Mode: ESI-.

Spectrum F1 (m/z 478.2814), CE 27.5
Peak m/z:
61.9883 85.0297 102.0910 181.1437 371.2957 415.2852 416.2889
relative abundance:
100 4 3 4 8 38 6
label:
- - - - [C25H39O2-] - -
Assignment: Best ion formula, uncertain: C26H40NO7-.

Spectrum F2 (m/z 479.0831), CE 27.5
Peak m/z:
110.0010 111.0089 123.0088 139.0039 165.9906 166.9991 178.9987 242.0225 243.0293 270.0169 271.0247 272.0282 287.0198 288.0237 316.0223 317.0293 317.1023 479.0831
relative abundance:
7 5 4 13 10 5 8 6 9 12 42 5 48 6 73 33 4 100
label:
- - - - - - - - - - - - - - [C15H8O8-•] - - [C21H19O13- (precursor)]
Assignment: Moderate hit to Myricetin-3-O-galactoside, O=c1c(OC2OC(CO)C(O)C(O)C2O)c(-c2cc(O)c(O)c(O)c2)oc2cc(O)cc(O)c12; C21H20O13 as [M-H]-. The formula is firmer than the structure. Compound class: Phenylpropanoids and polyketides / Flavonoids.

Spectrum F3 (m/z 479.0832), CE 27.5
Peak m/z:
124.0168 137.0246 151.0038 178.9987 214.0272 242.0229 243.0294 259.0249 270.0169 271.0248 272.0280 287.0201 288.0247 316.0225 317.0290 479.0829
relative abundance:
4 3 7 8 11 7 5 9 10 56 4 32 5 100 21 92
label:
- [C7H5O3-] - - - - [C13H7O5-] [C13H7O6-] - - - - - [C15H8O8-•] - [C21H19O13- (precursor)]
Assignment: C21H20O13, seen as [M-H]-. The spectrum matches Myricetin-3-O-galactoside, Oc1cc(O)c2c(=O)c(OC3OC(CO)C(O)C(O)C3O)c(-c3cc(O)c(O)c(O)c3)oc2c1 (MSI level 2). No standard was run, so an isomer is possible. Belongs to Phenylpropanoids and polyketides / Flavonoids.

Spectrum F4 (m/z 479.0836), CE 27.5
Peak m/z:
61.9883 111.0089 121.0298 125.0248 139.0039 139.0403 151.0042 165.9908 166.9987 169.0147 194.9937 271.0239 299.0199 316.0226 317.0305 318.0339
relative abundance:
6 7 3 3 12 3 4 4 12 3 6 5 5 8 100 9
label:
- [C5H3O3-] - - - - - - - - - - - - [C15H9O8-] -
Assignment: Ion C21H19O13-, likely [M-H]- of C21H20O13; structure open. Likely class: Flavonoids.

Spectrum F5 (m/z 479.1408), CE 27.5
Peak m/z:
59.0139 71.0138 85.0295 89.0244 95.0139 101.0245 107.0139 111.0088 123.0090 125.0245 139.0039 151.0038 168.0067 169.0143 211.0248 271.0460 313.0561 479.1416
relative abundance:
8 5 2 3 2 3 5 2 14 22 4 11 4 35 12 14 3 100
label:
[C2H3O2-] [C3H3O2-] [C4H5O2-] [C3H5O3-] [C5H3O2-] [C4H5O3-] - [C5H3O3-] - [C6H5O3-] - - - [C7H5O5-] [C9H7O6-] [C11H11O8-] [C13H13O9-] [C19H27O14- (precursor)]
Assignment: The ion is C19H27O14-.

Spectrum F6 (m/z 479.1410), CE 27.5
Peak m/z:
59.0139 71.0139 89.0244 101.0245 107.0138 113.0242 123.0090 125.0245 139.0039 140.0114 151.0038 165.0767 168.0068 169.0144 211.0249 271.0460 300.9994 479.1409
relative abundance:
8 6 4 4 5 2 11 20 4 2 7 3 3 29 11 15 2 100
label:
[C2H3O2-] [C3H3O2-] [C3H5O3-] [C4H5O3-] - [C5H5O3-] - [C6H5O3-] - - - [C6H13O5-] [C7H4O5-•] [C7H5O5-] [C9H7O6-] [C11H11O8-] - [C19H27O14- (precursor)]
Assignment: The ion is C19H27O14-.

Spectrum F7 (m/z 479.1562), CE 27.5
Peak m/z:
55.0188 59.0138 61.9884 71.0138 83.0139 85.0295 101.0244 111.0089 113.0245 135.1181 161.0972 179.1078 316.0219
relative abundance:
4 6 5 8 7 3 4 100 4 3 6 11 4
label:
[C3H3O-] [C2H3O2-] - [C3H3O2-] [C4H3O2-] - [C4H5O3-] [C5H3O3-] - - [C11H13O-] [C11H15O2-] -
Assignment: Ion C23H27O11-, likely [M-H]- of C23H28O11; structure open.

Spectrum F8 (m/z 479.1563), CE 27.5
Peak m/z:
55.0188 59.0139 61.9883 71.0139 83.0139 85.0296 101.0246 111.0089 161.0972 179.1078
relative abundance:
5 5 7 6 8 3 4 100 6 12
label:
[C3H3O-] [C2H3O2-] - [C3H3O2-] [C4H3O2-] - [C4H5O3-] [C5H3O3-] [C11H13O-] [C11H15O2-]
Assignment: Ion C23H27O11-, likely [M-H]- of C23H28O11; structure open.

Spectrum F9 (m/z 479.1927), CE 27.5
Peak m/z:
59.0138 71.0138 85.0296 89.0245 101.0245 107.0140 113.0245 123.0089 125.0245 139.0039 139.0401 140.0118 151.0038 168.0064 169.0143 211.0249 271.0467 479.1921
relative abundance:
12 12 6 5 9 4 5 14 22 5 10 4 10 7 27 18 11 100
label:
[C2H3O2-] [C3H3O2-] [C4H5O2-] [C3H5O3-] [C4H5O3-] - [C5H5O3-] - [C6H5O3-] - [C7H7O3-] [C6H4O4-•] - [C7H4O5-•] [C7H5O5-] [C9H7O6-] [C11H11O8-] [C24H31O10- (precursor)]
Assignment: Best ion formula, uncertain: C24H31O10-.

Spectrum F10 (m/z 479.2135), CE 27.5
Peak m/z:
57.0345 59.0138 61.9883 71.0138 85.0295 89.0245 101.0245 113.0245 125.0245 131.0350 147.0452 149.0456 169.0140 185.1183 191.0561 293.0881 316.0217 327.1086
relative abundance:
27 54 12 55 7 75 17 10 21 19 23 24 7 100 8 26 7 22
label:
[C3H5O-] [C2H3O2-] - [C3H3O2-] [C4H5O2-] [C3H5O3-] [C4H5O3-] [C5H5O3-] [C6H5O3-] [C5H7O4-] [C9H7O2-] [C5H9O5-] [C7H5O5-] [C10H17O3-] [C7H11O6-] [C11H17O9-] - -
Assignment: The ion is C21H35O12-.

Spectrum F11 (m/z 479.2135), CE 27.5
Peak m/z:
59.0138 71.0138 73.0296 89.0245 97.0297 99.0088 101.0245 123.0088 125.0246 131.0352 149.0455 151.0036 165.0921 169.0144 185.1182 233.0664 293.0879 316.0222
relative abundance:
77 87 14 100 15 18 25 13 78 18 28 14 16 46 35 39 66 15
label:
[C2H3O2-] [C3H3O2-] [C3H5O2-] [C3H5O3-] [C5H5O2-] [C4H3O3-] [C4H5O3-] - [C6H5O3-] [C5H7O4-] [C5H9O5-] - [C10H13O2-] [C7H5O5-] [C10H17O3-] [C9H13O7-] [C11H17O9-] -
Assignment: The ion is C21H35O12-.

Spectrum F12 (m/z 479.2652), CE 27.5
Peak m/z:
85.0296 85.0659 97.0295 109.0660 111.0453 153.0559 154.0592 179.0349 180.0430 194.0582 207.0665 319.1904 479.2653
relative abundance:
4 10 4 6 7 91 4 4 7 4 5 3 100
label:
[C4H5O2-] [C5H9O-] - [C7H9O-] [C6H7O2-] [C8H9O3-] - [C9H7O4-] - - [C11H11O4-] - [C26H39O8- (precursor)]
Assignment: The ion is C26H39O8-.

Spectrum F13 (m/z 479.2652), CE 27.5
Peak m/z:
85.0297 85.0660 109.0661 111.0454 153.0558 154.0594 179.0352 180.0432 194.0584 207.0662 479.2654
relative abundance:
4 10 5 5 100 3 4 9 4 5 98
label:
[C4H5O2-] [C5H9O-] [C7H9O-] [C6H7O2-] [C8H9O3-] - [C9H7O4-] - - [C11H11O4-] [C26H39O8- (precursor)]
Assignment: The ion is C26H39O8-.

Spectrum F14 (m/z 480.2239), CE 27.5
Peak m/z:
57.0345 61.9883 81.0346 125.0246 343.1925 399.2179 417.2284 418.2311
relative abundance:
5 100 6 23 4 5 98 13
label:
[C3H5O-] - [C5H5O-] [C6H5O3-] - - - -
Assignment: Best ion formula, uncertain: C24H34NO9-.

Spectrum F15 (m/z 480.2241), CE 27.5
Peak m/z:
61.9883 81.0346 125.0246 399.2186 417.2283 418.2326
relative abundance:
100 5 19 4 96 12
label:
- [C5H5O-] [C6H5O3-] - - -
Assignment: Best ion formula, uncertain: C24H34NO9-.

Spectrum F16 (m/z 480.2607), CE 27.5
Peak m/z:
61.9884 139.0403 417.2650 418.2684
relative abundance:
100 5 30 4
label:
- [C7H7O3-] - -
Assignment: Precursor ion composition C25H38NO8-; no structure assigned.

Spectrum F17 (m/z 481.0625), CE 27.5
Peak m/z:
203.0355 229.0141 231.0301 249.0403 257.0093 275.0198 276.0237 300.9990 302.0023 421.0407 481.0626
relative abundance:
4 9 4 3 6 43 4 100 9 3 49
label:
[C11H7O4-] - - - - [C13H7O7-] - - - - [C20H17O14- (precursor)]
Assignment: Ion C20H17O14-, likely [M-H]- of C20H18O14; structure open.

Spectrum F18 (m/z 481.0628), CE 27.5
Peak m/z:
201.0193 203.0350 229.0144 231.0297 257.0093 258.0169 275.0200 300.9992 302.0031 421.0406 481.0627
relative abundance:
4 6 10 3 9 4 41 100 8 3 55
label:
- [C11H7O4-] - - - - [C13H7O7-] - - - [C20H17O14- (precursor)]
Assignment: Ion C20H17O14-, likely [M-H]- of C20H18O14; structure open.

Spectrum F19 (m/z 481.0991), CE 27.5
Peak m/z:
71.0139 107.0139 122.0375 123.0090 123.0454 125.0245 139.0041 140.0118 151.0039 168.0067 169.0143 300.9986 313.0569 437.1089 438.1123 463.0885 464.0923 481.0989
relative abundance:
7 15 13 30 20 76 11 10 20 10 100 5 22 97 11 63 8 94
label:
[C3H3O2-] - [C7H6O2-•] - [C7H7O2-] [C6H5O3-] - - - [C7H4O5-•] [C7H5O5-] - [C13H13O9-] [C20H21O11- (loss of CO2)] - [C21H19O12- (loss of H2O)] - [C21H21O13- (precursor)]
Assignment: Ion C21H21O13-, likely [M-H]- of C21H22O13; structure open. Likely class: Organooxygen compounds.

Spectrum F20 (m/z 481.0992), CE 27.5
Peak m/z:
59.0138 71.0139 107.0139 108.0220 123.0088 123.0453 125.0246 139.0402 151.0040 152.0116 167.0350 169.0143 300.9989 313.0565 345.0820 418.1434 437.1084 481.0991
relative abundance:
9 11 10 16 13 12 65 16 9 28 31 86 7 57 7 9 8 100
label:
[C2H3O2-] [C3H3O2-] - [C6H4O2-•] - [C7H7O2-] [C6H5O3-] [C7H7O3-] - [C7H4O4-•] [C8H7O4-] [C7H5O5-] - [C13H13O9-] - - [C20H21O11- (loss of CO2)] [C21H21O13- (precursor)]
Assignment: The ion is C21H21O13-.

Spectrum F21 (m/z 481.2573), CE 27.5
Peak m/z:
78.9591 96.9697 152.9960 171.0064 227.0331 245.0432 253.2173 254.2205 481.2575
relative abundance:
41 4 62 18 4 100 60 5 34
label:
[O3P-] - [C3H6O5P-] [C3H8O6P-] [C6H12O7P-] [C6H14O8P-] [C16H29O2-] - [C22H42O9P- (precursor)]
Assignment: Level 3: LPG 16:1 | C22H43O9P | [M-H]-.

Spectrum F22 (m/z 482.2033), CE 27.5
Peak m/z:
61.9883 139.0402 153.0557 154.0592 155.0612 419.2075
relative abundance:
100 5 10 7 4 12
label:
- [C7H7O3-] [C8H9O3-] - - -
Assignment: Precursor ion composition C23H32NO10-; no structure assigned.

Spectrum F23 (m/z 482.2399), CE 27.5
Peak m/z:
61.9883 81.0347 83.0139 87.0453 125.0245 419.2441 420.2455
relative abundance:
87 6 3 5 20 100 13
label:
- [C5H5O-] - [C4H7O2-] [C6H5O3-] - -
Assignment: Level 4: C24H36NO9-.

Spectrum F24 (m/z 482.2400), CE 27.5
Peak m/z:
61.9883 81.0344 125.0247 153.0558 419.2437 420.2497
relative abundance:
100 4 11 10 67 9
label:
- - [C6H5O3-] [C8H9O3-] - -
Assignment: Precursor ion composition C24H36NO9-; no structure assigned.

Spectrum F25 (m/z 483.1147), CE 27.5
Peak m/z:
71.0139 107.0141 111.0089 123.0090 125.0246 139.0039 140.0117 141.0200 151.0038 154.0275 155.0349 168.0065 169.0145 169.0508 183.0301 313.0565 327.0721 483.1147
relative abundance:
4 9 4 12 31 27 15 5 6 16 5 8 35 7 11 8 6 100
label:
[C3H3O2-] - [C5H3O3-] - [C6H5O3-] - [C6H4O4-•] [C6H5O4-] - [C7H6O4-•] [C7H7O4-] [C7H4O5-•] [C7H5O5-] [C8H9O4-] [C8H7O5-] [C13H13O9-] [C14H15O9-] [C21H23O13- (precursor)]
Assignment: The ion is C21H23O13-. Likely class: Organooxygen compounds.

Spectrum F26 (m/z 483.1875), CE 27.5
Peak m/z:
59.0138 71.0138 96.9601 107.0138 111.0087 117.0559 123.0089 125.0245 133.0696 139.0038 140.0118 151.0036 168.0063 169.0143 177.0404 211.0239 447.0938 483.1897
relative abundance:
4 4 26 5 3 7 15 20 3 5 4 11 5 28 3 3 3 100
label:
[C2H3O2-] [C3H3O2-] - - [C5H3O3-] [C5H9O3-] - [C6H5O3-] - - [C6H4O4-•] - [C7H4O5-•] [C7H5O5-] [C6H9O6-] - - [C23H31O11- (precursor)]
Assignment: Ion C23H31O11-, likely [M-H]- of C23H32O11; structure open.
Candidates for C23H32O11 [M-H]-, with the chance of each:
  CC(C)(O)C1CC=C(COC2OC(COC(=O)c3cc(O)c(O)c(O)c3)C(O)C(O)C2O)CC1, p=10%
  CC1(C)OC2(C)CCC1CC2OC1OC(COC(=O)c2cc(O)c(O)c(O)c2)C(O)C(O)C1O, p=6%
  not listed, p=84%

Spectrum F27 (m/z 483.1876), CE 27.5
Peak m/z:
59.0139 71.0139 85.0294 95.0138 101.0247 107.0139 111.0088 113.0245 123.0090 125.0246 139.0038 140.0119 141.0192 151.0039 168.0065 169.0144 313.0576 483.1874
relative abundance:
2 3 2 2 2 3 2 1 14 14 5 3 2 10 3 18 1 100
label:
[C2H3O2-] [C3H3O2-] [C4H5O2-] [C5H3O2-] [C4H5O3-] - [C5H3O3-] [C5H5O3-] - [C6H5O3-] - [C6H4O4-•] [C6H5O4-] - [C7H4O5-•] [C7H5O5-] [C13H13O9-] [C23H31O11- (precursor)]
Assignment: Ion C23H31O11-, likely [M-H]- of C23H32O11; structure open.
Candidates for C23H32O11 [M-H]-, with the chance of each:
  CC(C)(O)C1CC=C(COC2OC(COC(=O)c3cc(O)c(O)c(O)c3)C(O)C(O)C2O)CC1, p=10%
  CC1(C)OC2(C)CCC1CC2OC1OC(COC(=O)c2cc(O)c(O)c(O)c2)C(O)C(O)C1O, p=6%
  not listed, p=84%

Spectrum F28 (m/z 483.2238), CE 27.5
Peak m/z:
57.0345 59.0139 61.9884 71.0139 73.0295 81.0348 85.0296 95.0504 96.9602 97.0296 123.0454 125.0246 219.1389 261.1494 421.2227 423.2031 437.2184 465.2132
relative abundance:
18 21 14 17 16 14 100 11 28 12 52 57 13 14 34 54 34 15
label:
[C3H5O-] [C2H3O2-] - [C3H3O2-] [C3H5O2-] [C5H5O-] [C4H5O2-] [C6H7O-] - [C5H5O2-] [C7H7O2-] [C6H5O3-] [C14H19O2-] [C16H21O3-] [C23H33O7- (loss of CH2O3)] [C22H31O8- (loss of C2H4O2)] [C23H33O8- (loss of CH2O2)] [C24H33O9- (loss of H2O)]
Assignment: The ion is C24H35O10-.

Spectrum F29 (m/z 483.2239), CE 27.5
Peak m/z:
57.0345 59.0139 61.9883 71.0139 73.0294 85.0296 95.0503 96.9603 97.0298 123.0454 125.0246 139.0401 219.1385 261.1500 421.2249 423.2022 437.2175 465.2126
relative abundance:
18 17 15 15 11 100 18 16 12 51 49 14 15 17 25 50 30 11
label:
[C3H5O-] [C2H3O2-] - [C3H3O2-] [C3H5O2-] [C4H5O2-] [C6H7O-] - [C5H5O2-] [C7H7O2-] [C6H5O3-] [C7H7O3-] [C14H19O2-] [C16H21O3-] [C23H33O7- (loss of CH2O3)] [C22H31O8- (loss of C2H4O2)] - [C24H33O9- (loss of H2O)]
Assignment: The ion is C24H35O10-.

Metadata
Study organism: Syzygium hancei
Acquired on: Q Exactive
Project: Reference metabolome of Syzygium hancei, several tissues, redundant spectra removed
